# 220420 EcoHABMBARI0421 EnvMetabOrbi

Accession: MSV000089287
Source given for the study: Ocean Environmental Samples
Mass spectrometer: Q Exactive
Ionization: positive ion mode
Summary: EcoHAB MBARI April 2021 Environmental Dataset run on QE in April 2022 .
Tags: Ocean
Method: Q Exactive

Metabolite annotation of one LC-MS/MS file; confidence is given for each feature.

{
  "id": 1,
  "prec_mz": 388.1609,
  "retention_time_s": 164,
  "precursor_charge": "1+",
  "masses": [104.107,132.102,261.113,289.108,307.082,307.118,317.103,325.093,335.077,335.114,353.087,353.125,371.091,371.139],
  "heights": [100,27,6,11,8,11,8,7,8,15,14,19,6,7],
  "annotation": ["","","C15H17O4+","C16H17O5+","C15H15O7+","C16H19O6+","C17H17O6+","C15H17O8+","","C17H19O7+","","","",""]
}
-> Composition C17H26NO9+; not identified further. Estimated probability 0.99.

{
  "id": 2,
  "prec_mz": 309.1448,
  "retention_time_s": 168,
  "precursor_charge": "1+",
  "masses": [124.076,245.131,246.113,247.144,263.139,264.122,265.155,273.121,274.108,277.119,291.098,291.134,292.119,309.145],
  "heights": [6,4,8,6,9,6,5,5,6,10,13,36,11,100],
  "annotation": ["C7H10NO+","","C14H16NO3+","C14H19N2O2+","C14H19N2O3+","","C14H21N2O3+","","C15H16NO4+","C14H17N2O4+","","C15H19N2O4+","C15H18NO5+","precursor"]
}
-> Composition C15H21N2O5+; not identified further. Estimated probability 1.00.

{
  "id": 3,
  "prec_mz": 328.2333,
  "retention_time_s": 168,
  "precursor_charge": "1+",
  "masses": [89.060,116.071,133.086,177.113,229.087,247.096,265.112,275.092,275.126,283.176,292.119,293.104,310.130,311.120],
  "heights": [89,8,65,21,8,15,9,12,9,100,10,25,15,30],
  "annotation": ["C4H9O2+","","C6H13O3+","C8H17O4+","","","","","","C12H27O7+","","","",""]
}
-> Ion C14H34NO7+, likely [M+NH4]+ of C14H30O7; structure open. Likely class: Organooxygen compounds. Estimated probability 0.97.

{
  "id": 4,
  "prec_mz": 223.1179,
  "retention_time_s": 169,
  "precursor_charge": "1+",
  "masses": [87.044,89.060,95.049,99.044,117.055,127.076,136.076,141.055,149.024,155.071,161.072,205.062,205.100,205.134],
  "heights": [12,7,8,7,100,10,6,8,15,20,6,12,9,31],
  "annotation": ["C4H7O2+","C4H9O2+","C6H7O+","C5H7O2+","C5H9O3+","C7H11O2+","","C7H9O3+","","C8H11O3+","","","",""]
}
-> Ion C9H19O6+, likely [M+H]+ of C9H18O6; structure open. Estimated probability 0.96.

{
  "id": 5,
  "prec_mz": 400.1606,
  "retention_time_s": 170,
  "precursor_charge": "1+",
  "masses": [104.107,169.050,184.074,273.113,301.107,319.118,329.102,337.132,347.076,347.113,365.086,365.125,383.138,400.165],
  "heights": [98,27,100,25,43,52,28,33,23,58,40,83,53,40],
  "annotation": ["","C8H9O4+","C9H12O4+•","C16H17O4+","C17H17O5+","C17H19O6+","C18H17O6+","","","C18H19O7+","","C18H21O8+","","precursor"]
}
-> The ion is best explained as C18H26NO9+.
